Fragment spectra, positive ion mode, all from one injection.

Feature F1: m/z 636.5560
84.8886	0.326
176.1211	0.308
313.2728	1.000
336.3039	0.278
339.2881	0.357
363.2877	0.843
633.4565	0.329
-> C39H74NO5+; most likely C39H70O5 as [M+NH4]+. No structure assigned. (p = 0.95).
Peak assignments: m/z 313.2728 C19H37O3+ | m/z 339.2881 C21H39O3+ | m/z 363.2877 C23H39O3+

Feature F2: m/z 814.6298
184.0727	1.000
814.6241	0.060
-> Lipid: PC 38:2 (C46H88NO8P, [M+H]+).
Peak assignments: m/z 184.0727 C5H15NO4P+ | m/z 814.6241 C46H89NO8P+ (precursor)

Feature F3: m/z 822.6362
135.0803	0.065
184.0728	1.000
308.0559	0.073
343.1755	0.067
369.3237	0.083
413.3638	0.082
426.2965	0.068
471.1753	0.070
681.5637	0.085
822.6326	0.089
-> [M+H]+ of PC O-40:5, C48H88NO7P (rule-based lipid annotation).
Peak assignments: m/z 135.0803 C9H11O+ | m/z 184.0728 C5H15NO4P+ | m/z 426.2965 C20H45NO6P+ | m/z 822.6326 C48H89NO7P+ (precursor)

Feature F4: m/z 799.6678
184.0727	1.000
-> SM 41:2;O2, C46H91N2O6P, [M+H]+; sphingomyelin by its class-specific fragments.
Peak assignments: m/z 184.0727 C5H15NO4P+

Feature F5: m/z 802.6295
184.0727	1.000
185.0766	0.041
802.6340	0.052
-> C45H89NO8P+; most likely C45H88NO8P as [M+H]+. No structure assigned. Likely class: Glycerophospholipids. (p = 0.97).
Peak assignments: m/z 184.0727 C5H15NO4P+ | m/z 802.6340 C45H89NO8P+ (precursor)

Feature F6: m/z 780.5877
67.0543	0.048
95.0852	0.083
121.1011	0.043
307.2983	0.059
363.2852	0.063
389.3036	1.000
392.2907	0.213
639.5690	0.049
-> The ion is C45H83NO7P+. (p = 1.00).
Peak assignments: m/z 67.0543 C5H7+ | m/z 95.0852 C7H11+ | m/z 121.1011 C9H13+ | m/z 307.2983 C21H39O+ | m/z 389.3036 C25H41O3+ | m/z 392.2907 C20H43NO4P+ | m/z 639.5690 C43H75O3+

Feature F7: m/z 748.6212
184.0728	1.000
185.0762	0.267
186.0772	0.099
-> [M+H]+ of PC O-34:0, C42H86NO7P. (p = 1.00).
Peak assignments: m/z 184.0728 C5H15NO4P+

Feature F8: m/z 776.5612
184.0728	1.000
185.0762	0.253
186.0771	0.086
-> The ion is C45H79NO7P+. Likely class: Glycerophospholipids. (p = 0.95).
Peak assignments: m/z 184.0728 C5H15NO4P+

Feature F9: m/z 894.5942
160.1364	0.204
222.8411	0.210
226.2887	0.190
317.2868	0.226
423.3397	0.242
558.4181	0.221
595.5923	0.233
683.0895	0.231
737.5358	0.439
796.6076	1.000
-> No confident match or formula.

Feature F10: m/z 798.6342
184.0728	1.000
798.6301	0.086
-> [M+H]+ of PC O-38:3, C46H88NO7P (rule-based lipid annotation).
Peak assignments: m/z 184.0728 C5H15NO4P+ | m/z 798.6301 C46H89NO7P+ (precursor)

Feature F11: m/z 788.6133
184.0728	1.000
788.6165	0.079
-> PC 36:1, C44H86NO8P, [M+H]+; phosphatidylcholine by its class-specific fragments.
Peak assignments: m/z 184.0728 C5H15NO4P+ | m/z 788.6165 C44H87NO8P+ (precursor)

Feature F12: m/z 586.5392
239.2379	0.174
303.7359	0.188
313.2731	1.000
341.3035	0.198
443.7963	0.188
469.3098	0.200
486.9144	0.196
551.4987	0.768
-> Level 3: DG 16:0_16:0 | C35H68O5 | [M+NH4]+.
Peak assignments: m/z 313.2731 C19H37O3+ | m/z 341.3035 C21H41O3+

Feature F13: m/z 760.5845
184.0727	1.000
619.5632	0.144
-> The ion is C42H83NO8P+. (p = 0.99).
Peak assignments: m/z 184.0727 C5H15NO4P+ | m/z 619.5632 C40H75O4+

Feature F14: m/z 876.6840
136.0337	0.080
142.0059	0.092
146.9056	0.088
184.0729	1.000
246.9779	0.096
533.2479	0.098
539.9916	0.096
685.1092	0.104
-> [M+H]+ of PC O-44:6, C52H94NO7P (rule-based lipid annotation).
Peak assignments: m/z 184.0729 C5H15NO4P+

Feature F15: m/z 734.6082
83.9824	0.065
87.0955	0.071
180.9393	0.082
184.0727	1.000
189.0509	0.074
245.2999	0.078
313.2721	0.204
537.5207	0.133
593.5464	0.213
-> Lipid: PC O-33:0 (C41H84NO7P, [M+H]+).
Peak assignments: m/z 184.0727 C5H15NO4P+ | m/z 189.0509 C4H14O6P+ | m/z 313.2721 C19H37O3+ | m/z 537.5207 C35H69O3+ | m/z 593.5464 C38H73O4+

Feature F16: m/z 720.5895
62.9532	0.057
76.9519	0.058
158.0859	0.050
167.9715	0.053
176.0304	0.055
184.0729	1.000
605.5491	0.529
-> Level 3: PC O-32:0 | C40H82NO7P | [M+H]+.
Peak assignments: m/z 176.0304 C2H11NO6P+ | m/z 184.0729 C5H15NO4P+ | m/z 605.5491 C39H73O4+

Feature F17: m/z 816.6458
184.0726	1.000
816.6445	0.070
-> Lipid: PC 38:1 (C46H90NO8P, [M+H]+). Only the total of carbons and double bonds is known.
Peak assignments: m/z 184.0726 C5H15NO4P+ | m/z 816.6445 C46H91NO8P+ (precursor)

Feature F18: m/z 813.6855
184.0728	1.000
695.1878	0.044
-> Level 3: SM 42:2;O2 | C47H93N2O6P | [M+H]+.
Peak assignments: m/z 184.0728 C5H15NO4P+

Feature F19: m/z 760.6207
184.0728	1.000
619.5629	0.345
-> Level 3: PC O-35:1 | C43H86NO7P | [M+H]+.
Peak assignments: m/z 184.0728 C5H15NO4P+ | m/z 619.5629 C40H75O4+

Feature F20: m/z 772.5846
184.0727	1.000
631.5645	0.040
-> The ion is C43H83NO8P+. (p = 1.00).
Peak assignments: m/z 184.0727 C5H15NO4P+ | m/z 631.5645 C41H75O4+

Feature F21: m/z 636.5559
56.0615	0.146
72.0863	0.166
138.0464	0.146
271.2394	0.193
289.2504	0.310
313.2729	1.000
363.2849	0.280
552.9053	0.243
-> C39H74NO5+; most likely C39H70O5 as [M+NH4]+. No structure assigned. (p = 0.93).
Peak assignments: m/z 138.0464 C11H6+• | m/z 289.2504 C20H33O+ | m/z 313.2729 C19H37O3+

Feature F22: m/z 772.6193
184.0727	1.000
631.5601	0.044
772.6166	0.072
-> ether phosphatidylcholine; PC O-36:2; C44H86NO7P; [M+H]+.
Peak assignments: m/z 184.0727 C5H15NO4P+ | m/z 772.6166 C44H87NO7P+ (precursor)

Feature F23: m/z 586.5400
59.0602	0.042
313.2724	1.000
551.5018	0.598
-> Lipid: DG 16:0_16:0 (C35H68O5, [M+NH4]+).
Peak assignments: m/z 313.2724 C19H37O3+ | m/z 551.5018 C35H67O4+ loss of H2O + NH3

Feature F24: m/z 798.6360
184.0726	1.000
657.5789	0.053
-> Lipid: PC O-38:3 (C46H88NO7P, [M+H]+).
Peak assignments: m/z 184.0726 C5H15NO4P+ | m/z 657.5789 C43H77O4+

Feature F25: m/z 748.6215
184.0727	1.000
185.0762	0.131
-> [M+H]+ of PC O-34:0, C42H86NO7P (rule-based lipid annotation).
Peak assignments: m/z 184.0727 C5H15NO4P+

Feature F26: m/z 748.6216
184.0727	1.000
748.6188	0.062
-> [M+H]+ of PC O-34:0, C42H86NO7P. (p = 1.00).
Peak assignments: m/z 184.0727 C5H15NO4P+ | m/z 748.6188 C42H87NO7P+ (precursor)

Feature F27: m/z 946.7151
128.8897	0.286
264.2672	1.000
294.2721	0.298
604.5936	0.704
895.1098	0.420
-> No confident match or formula.

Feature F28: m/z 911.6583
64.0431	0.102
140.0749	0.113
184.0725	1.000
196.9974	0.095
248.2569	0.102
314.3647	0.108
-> Not annotated.

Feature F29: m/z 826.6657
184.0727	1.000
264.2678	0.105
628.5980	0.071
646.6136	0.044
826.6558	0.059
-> Lipid: PC O-40:3 (C48H92NO7P, [M+H]+).
Peak assignments: m/z 184.0727 C5H15NO4P+ | m/z 264.2678 C18H34N+ | m/z 646.6136 C42H80NO3+ | m/z 826.6558 C48H93NO7P+ (precursor)

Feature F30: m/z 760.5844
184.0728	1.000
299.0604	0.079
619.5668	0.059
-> The ion is C42H83NO8P+. (p = 1.00).
Peak assignments: m/z 184.0728 C5H15NO4P+

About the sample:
Source: Homo sapiens
Acquired on: Thermo Q Exactive Orbitrap
Study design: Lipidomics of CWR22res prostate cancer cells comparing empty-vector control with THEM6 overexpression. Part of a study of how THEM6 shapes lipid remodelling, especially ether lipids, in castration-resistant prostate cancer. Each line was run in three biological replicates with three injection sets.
Genotype: empty vector control
Material: prostate cancer cells
Extract: butanol-methanol 1:1
Strain: CWR22res
This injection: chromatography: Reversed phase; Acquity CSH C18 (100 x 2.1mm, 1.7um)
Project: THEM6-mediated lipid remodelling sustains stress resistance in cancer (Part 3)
